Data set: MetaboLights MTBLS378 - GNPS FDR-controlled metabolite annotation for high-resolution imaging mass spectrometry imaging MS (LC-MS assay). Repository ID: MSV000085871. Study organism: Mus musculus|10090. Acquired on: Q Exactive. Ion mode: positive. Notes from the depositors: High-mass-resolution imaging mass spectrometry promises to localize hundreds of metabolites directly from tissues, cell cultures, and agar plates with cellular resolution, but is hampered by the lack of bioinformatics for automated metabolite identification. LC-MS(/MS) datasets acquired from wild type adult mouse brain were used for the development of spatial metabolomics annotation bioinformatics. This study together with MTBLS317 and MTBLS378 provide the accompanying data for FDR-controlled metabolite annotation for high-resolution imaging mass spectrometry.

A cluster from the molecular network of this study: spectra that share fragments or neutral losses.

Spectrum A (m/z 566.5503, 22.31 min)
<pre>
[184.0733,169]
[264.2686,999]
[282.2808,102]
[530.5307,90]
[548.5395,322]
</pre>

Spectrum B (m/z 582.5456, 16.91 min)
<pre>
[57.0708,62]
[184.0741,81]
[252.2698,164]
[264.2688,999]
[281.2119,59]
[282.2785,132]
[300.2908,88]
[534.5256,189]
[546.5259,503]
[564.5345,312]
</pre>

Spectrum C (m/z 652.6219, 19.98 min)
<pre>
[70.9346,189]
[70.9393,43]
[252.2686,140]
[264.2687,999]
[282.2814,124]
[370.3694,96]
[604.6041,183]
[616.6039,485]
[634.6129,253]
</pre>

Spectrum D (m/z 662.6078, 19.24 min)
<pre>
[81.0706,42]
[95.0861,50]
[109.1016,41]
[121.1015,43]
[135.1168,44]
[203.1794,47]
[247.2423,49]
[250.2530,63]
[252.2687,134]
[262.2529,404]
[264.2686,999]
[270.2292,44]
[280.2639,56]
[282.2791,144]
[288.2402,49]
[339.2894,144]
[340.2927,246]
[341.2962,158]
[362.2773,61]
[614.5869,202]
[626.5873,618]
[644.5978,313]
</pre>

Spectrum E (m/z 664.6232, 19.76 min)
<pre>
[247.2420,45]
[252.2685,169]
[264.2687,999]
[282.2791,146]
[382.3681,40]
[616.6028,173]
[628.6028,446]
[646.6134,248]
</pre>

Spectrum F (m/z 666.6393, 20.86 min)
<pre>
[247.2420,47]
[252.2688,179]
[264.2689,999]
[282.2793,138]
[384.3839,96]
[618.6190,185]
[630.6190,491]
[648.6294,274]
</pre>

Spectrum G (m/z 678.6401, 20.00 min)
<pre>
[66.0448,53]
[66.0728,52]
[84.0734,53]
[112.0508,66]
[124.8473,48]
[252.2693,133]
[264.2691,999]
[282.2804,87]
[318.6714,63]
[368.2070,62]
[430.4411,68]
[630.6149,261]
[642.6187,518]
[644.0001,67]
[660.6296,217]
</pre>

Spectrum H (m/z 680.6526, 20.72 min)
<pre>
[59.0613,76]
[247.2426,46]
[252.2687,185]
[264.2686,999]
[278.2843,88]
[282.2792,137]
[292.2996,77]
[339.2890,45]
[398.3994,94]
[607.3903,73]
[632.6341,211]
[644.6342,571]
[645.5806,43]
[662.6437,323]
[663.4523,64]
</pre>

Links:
E to F: +2.0161, +H2
C to F: +14.0174, +CH2
B to F: +84.0937, +C6H12
F to H: +14.0133, +CH2
F to G: +12.0008, +C
D to E: +2.0154, +H2
A to B: +15.9953, +O

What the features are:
F: C42H84NO4+; most likely C42H83NO4 as [M+H]+. No structure assigned.
E: C42H82NO4+; most likely C42H81NO4 as [M+H]+. No structure assigned.
C: C41H82NO4+; most likely C41H81NO4 as [M+H]+. No structure assigned. Likely class: Sphingolipids.
B: Fragment formulas: 546.5259 C36H68NO2+, 264.2688 C18H34N+. Lipid Cer 36:1;O3 (C36H71NO4, [M+H]+); chains and positions are not fixed.
H: Peaks explained: 644.6342 C43H82NO2+, 264.2686 C18H34N+. C43H86NO4+; most likely C43H85NO4 as [M+H]+. No structure assigned.
G: C43H84NO4+; most likely C43H83NO4 as [M+H]+. No structure assigned.
D: Ion formula C42H80NO4+; adduct and structure open.
A: [M+H]+ of Cer 18:1;O2/18:0, C36H71NO3 (rule-based lipid annotation).
